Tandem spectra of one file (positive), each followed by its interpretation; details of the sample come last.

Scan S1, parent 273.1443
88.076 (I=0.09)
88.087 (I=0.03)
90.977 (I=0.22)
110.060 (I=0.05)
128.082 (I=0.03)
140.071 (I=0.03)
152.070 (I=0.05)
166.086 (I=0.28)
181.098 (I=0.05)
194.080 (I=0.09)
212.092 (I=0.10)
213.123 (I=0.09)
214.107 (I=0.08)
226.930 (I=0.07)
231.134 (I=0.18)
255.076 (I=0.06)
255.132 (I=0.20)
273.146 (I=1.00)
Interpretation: Main product ions: 231.134 C10H19N2O4+, 214.107 C10H16NO4+, 213.123 C10H17N2O3+, 194.080 C10H12NO3+, 166.086 C9H12NO2+, 88.076 C4H10NO+. The ion is C12H21N2O5+. Confidence 0.99. It comes off at 0.9 min.

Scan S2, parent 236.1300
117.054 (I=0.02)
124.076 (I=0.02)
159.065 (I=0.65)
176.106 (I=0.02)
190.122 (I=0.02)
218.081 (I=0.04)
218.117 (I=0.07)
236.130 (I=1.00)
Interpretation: Unassigned. It comes off at 1.3 min.

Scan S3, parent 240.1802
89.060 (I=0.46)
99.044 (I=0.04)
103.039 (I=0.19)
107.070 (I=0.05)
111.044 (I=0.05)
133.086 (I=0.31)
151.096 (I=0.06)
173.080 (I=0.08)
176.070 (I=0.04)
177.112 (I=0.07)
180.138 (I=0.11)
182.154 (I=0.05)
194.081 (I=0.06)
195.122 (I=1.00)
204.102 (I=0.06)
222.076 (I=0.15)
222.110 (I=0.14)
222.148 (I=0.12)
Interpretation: Likely formula C10H22O5 ([M+NH4]+, ion C10H26NO5+). Class: Organooxygen compounds. Confidence 0.90. It comes off at 1.7 min.
Chance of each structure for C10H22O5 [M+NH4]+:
- 3,6,9,12-Tetraoxatetradecan-1-ol, CCOCCOCCOCCOCCO, p=43%
- something else, p=57%

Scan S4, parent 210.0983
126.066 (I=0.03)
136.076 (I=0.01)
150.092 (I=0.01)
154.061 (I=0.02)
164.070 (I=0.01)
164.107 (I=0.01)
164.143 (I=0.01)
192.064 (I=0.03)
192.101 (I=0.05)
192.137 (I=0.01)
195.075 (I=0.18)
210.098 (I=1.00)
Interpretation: Fragment formulas: 154.061 C6H8N3O2+, 126.066 C5H8N3O+. Likely formula C8H11N5O2 ([M+H]+, ion C8H12N5O2+). Confidence 0.97. It comes off at 1.8 min.
Chance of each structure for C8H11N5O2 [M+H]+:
- 8-hydroxy-6-imino-1,3,9-trimethylpurin-2-one, Cn1c(=N)c2nc(O)n(C)c2n(C)c1=O, p=8%
- 2-amino-6-methoxy-7,9-dimethylpurin-8-one, COc1nc(N)nc2c1n(C)c(=O)n2C, p=6%
- 8-Aminocaffeine, Cn1c(=O)c2c(nc(N)n2C)n(C)c1=O, p=4%
- Cn1c(=O)c2c(nc(O)n2C)n(C)c1=N (in silico), p=3%
- something else, p=79%

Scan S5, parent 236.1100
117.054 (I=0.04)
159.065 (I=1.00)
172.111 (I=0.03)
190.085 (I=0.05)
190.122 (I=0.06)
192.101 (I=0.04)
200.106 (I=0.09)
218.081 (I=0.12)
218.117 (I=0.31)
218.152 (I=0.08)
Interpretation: Unknown. It comes off at 2.1 min.

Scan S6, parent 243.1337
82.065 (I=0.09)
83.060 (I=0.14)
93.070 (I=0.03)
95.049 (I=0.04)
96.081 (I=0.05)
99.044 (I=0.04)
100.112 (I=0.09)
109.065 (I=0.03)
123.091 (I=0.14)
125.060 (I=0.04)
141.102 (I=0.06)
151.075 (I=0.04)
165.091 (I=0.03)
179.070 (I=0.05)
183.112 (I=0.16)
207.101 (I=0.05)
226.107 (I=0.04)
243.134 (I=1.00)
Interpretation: Peaks explained: 183.112 C9H15N2O2+, 123.091 C7H11N2+, 83.060 C4H7N2+, 82.065 C5H8N+. Ion formula probably C11H19N2O4+. Confidence 0.84. It comes off at 2.7 min.

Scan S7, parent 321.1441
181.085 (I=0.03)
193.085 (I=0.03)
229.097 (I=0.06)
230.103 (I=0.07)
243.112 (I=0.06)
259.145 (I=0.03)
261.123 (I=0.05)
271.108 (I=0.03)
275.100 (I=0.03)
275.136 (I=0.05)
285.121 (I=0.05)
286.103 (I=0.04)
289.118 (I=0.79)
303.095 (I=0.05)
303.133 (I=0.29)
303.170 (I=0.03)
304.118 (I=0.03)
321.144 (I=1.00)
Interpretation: Fragments: 303.133 C16H19N2O4+, 289.118 C15H17N2O4+, 243.112 C14H15N2O2+, 229.097 C13H13N2O2+. The ion is C16H21N2O5+. Confidence 1.00. It comes off at 2.9 min.

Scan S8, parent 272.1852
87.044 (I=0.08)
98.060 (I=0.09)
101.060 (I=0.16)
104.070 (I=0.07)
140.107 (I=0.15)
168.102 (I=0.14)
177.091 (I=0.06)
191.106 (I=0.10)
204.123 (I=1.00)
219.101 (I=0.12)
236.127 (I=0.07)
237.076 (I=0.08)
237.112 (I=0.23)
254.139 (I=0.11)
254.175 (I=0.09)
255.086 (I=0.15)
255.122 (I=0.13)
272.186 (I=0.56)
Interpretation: Main product ions: 204.123 C9H18NO4+, 168.102 C9H14NO2+, 140.107 C8H14NO+, 101.060 C5H9O2+. The ion is C14H26NO4+. Confidence 0.91. It comes off at 3.4 min.

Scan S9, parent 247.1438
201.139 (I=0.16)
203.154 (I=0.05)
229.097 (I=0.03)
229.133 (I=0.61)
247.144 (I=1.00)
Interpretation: The ion is C14H19N2O2+. Confidence 1.00. It comes off at 3.6 min.

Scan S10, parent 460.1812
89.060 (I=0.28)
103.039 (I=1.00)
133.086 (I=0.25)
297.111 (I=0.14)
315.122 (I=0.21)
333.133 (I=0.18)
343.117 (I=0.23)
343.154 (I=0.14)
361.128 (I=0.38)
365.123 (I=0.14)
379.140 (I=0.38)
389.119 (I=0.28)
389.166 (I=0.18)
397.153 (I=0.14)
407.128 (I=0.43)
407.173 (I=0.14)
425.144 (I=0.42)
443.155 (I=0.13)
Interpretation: Main product ions: 425.144 C20H25O10+, 361.128 C19H21O7+, 343.117 C19H19O6+, 133.086 C6H13O3+, 103.039 C4H7O3+, 89.060 C4H9O2+. Likely formula C20H26O11 ([M+NH4]+, ion C20H30NO11+). Confidence 0.90. It comes off at 3.8 min.

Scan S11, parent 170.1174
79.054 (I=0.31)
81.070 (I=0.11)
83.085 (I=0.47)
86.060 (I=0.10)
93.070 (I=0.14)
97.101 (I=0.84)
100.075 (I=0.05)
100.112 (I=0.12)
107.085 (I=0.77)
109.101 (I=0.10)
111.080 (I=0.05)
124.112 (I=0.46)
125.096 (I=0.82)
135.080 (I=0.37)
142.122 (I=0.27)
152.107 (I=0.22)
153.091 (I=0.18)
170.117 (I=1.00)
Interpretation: Peaks explained: 125.096 C8H13O+, 107.085 C8H11+, 97.101 C7H13+. The ion is C9H16NO2+. Confidence 1.00. It comes off at 4.0 min.

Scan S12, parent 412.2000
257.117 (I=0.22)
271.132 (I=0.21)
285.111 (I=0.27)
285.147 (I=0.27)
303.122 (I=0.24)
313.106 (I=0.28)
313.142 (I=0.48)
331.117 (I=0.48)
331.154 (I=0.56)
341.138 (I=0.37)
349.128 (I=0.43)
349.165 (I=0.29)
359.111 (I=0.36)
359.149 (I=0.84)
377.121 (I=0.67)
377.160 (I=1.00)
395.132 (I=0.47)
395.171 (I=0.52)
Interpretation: Not annotated. It comes off at 4.5 min.

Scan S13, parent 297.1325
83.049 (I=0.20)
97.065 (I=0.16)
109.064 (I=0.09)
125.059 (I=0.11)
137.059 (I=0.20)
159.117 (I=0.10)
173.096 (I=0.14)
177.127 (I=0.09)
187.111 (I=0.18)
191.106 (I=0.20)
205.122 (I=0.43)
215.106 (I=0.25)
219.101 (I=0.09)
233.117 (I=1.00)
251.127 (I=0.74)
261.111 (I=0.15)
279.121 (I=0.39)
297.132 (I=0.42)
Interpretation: Assigned ions: 279.121 C15H19O5+, 251.127 C14H19O4+, 233.117 C14H17O3+, 205.122 C13H17O2+. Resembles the [M+H]+ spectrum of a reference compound (CC1C(=O)OC2C1CCC1(C)C(=O)C(=O)C(O)C(C)C21, m/z 281.1384); the precursor differs by +O. 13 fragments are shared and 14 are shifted. Formula C15H20O6, [M+H]+. The scaffold is a hypothesis. It comes off at 4.6 min.

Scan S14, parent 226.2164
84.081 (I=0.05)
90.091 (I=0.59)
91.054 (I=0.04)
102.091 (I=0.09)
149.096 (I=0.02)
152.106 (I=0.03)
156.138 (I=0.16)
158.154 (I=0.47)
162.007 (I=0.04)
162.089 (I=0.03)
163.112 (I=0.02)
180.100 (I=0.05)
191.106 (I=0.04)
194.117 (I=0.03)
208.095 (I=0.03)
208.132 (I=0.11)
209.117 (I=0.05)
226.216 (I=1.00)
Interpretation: Assigned ions: 158.154 C9H20NO+, 156.138 C9H18NO+, 90.091 C4H12NO+. The ion is C14H28NO+. Confidence 0.93. It comes off at 4.8 min.

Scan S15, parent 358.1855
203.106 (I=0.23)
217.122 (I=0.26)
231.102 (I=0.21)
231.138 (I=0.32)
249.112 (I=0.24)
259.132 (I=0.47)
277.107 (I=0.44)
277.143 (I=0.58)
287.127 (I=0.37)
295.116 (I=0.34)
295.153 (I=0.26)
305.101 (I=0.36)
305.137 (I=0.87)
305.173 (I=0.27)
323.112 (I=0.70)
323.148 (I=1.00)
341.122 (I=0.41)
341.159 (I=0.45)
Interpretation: Peaks explained: 323.148 C17H23O6+, 305.137 C17H21O5+, 277.143 C16H21O4+, 259.132 C16H19O3+. Likely formula C17H24O7 ([M+NH4]+, ion C17H28NO7+). Confidence 0.95. It comes off at 4.9 min.
Chance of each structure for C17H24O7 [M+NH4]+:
- COC(=O)CC1C(=O)OC2OC3(C)CCC4C(C)CCC1C24OO3, p=14%
- something else, p=86%

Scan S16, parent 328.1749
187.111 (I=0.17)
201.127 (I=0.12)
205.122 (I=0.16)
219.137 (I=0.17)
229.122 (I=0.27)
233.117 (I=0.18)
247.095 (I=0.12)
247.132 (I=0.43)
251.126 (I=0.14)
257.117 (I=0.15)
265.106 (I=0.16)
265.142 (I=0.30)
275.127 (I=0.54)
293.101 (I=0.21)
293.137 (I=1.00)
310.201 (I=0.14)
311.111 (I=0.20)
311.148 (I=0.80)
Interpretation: Fragments: 311.148 C16H23O6+, 293.137 C16H21O5+, 275.127 C16H19O4+, 265.142 C15H21O4+, 247.132 C15H19O3+, 229.122 C15H17O2+. Likely formula C16H22O6 ([M+NH4]+, ion C16H26NO6+). Confidence 0.99. It comes off at 5.0 min.

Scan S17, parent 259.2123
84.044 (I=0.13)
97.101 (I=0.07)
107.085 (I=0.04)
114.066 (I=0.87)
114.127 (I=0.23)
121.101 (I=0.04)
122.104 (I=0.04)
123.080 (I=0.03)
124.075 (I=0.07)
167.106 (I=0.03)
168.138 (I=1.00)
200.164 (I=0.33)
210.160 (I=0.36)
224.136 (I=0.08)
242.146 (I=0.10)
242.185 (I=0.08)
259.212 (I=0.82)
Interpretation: Fragment formulas: 210.160 C11H20N3O+, 200.164 C11H22NO2+, 168.138 C10H18NO+, 114.066 C4H8N3O+. Ion formula probably C12H27N4O2+. Confidence 0.75. It comes off at 5.1 min.

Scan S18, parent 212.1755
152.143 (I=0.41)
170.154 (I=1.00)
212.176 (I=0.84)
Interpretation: Fragments: 170.154 C10H20NO+, 152.143 C10H18N+. Likely formula C11H21N3O ([M+H]+, ion C11H22N3O+). Confidence 0.82. It comes off at 5.4 min.

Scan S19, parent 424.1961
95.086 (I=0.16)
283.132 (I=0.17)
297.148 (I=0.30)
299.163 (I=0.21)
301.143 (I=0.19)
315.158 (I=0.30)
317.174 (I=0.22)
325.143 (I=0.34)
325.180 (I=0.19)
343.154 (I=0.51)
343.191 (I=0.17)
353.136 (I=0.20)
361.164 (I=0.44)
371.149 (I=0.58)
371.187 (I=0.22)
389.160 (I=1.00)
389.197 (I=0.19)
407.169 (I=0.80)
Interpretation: Fragments: 407.169 C21H27O8+, 389.160 C21H25O7+, 371.149 C21H23O6+, 343.154 C20H23O5+. Likely formula C21H26O8 ([M+NH4]+, ion C21H30NO8+). Confidence 0.91. It comes off at 5.5 min.

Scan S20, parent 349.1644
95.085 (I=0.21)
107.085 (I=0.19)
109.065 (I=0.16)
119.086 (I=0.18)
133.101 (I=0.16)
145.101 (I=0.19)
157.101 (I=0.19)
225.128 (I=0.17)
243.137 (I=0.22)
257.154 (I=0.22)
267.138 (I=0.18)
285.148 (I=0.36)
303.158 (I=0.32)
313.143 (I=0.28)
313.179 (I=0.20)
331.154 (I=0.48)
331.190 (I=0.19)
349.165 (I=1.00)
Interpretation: Fragments: 331.154 C19H23O5+, 313.143 C19H21O4+, 303.158 C18H23O4+, 285.148 C18H21O3+, 257.154 C17H21O2+, 243.137 C16H19O2+. The ion is C19H25O6+. Confidence 1.00. It comes off at 5.8 min.

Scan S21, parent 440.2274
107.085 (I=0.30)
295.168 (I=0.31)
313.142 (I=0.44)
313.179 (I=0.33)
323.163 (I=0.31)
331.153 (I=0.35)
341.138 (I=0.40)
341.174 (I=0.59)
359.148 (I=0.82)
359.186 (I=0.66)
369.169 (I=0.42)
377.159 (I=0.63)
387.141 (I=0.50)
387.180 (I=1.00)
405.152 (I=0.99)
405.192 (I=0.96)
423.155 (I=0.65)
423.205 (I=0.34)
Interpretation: Assigned ions: 387.180 C22H27O6+, 377.159 C20H25O7+, 359.186 C21H27O5+, 359.148 C20H23O6+, 341.174 C21H25O4+, 313.142 C19H21O4+. Likely formula C22H30O8 ([M+NH4]+, ion C22H34NO8+). Confidence 0.90. It comes off at 5.8 min.

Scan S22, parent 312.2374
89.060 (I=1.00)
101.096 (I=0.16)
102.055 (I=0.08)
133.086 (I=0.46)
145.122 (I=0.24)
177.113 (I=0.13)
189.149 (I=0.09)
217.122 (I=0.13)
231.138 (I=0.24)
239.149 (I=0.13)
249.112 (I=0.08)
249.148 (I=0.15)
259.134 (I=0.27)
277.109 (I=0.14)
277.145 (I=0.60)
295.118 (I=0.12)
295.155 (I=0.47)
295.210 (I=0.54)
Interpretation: Peaks explained: 295.210 C14H31O6+, 133.086 C6H13O3+, 89.060 C4H9O2+. Likely formula C14H30O6 ([M+NH4]+, ion C14H34NO6+). Confidence 0.96. It comes off at 5.9 min.
Chance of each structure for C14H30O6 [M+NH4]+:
- 2-[2-[2-[2-(2-butoxyethoxy)ethoxy]ethoxy]ethoxy]ethanol, CCCCOCCOCCOCCOCCOCCO, p=39%
- something else, p=61%

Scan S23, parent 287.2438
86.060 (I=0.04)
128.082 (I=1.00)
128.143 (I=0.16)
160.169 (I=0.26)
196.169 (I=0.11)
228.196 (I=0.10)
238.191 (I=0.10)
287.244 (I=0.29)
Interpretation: Assigned ions: 160.169 C9H22NO+, 128.143 C8H18N+, 128.082 C5H10N3O+. Likely formula C14H30N4O2 ([M+H]+, ion C14H31N4O2+). Confidence 0.94. It comes off at 6.0 min.

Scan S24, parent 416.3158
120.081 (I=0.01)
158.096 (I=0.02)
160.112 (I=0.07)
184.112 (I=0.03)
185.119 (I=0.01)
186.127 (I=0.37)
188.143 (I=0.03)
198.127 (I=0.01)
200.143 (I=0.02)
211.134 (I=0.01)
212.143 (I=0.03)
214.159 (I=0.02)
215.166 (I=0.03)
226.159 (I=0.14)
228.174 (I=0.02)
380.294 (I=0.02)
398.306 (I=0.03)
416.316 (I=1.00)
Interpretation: Main product ions: 226.159 C16H20N+, 186.127 C13H16N+, 160.112 C11H14N+. The ion is C26H42NO3+. Confidence 0.99. It comes off at 6.2 min.

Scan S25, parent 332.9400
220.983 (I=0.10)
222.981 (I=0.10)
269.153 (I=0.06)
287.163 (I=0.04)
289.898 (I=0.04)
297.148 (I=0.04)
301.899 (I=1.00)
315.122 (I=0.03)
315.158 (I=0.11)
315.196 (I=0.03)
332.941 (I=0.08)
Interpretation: Unassigned. It comes off at 6.2 min.

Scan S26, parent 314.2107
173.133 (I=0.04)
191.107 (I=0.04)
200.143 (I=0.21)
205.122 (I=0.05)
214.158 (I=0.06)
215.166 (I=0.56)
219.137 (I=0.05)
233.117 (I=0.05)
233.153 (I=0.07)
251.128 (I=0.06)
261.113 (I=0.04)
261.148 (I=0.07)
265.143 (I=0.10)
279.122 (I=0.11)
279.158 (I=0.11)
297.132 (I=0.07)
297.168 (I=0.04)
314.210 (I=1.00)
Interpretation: Fragment formulas: 233.153 C15H21O2+, 219.137 C14H19O2+, 214.158 C15H20N+, 205.122 C13H17O2+, 200.143 C14H18N+, 191.107 C12H15O2+. The ion is C20H28NO2+. Confidence 0.94. It comes off at 6.2 min.

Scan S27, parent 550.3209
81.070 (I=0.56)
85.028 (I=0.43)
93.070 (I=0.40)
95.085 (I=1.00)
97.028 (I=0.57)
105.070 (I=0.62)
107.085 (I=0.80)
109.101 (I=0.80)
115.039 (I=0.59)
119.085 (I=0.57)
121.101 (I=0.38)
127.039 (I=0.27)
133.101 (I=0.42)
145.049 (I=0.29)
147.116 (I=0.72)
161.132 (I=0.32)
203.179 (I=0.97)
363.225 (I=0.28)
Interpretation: Assigned ions: 203.179 C15H23+, 147.116 C11H15+, 109.101 C8H13+, 107.085 C8H11+, 105.070 C8H9+, 95.085 C7H11+. The ion is C26H48NO11+. Confidence 1.00. It comes off at 6.6 min.

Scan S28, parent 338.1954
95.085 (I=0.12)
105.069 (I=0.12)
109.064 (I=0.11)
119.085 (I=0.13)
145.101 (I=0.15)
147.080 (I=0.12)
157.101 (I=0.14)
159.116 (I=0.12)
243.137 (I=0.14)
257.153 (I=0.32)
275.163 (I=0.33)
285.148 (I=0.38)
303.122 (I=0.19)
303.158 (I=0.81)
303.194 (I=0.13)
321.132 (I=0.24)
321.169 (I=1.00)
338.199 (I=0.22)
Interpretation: Main product ions: 321.169 C18H25O5+, 303.158 C18H23O4+, 285.148 C18H21O3+, 275.163 C17H23O3+, 257.153 C17H21O2+, 145.101 C11H13+. The ion is C18H28NO5+. Confidence 1.00. It comes off at 6.7 min.

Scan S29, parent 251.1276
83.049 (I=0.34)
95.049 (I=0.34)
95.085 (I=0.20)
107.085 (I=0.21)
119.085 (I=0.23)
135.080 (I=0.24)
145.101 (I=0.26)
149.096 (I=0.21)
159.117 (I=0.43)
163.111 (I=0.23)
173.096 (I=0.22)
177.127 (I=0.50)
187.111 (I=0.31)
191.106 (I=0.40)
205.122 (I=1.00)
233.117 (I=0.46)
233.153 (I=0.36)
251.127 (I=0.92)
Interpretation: Fragments: 233.117 C14H17O3+, 205.122 C13H17O2+, 177.127 C12H17O+, 159.117 C12H15+. Level 3: related to the [M+H]+ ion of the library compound, CC(C(=O)O)=C1CCC2(C)CCC(=O)C(C)C2C1=O, with -CH2 (-14.0157 Da). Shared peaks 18, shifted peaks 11. Ion C14H19O4+, neutral C14H18O4. The formula is firmer than the structure. It comes off at 6.8 min.
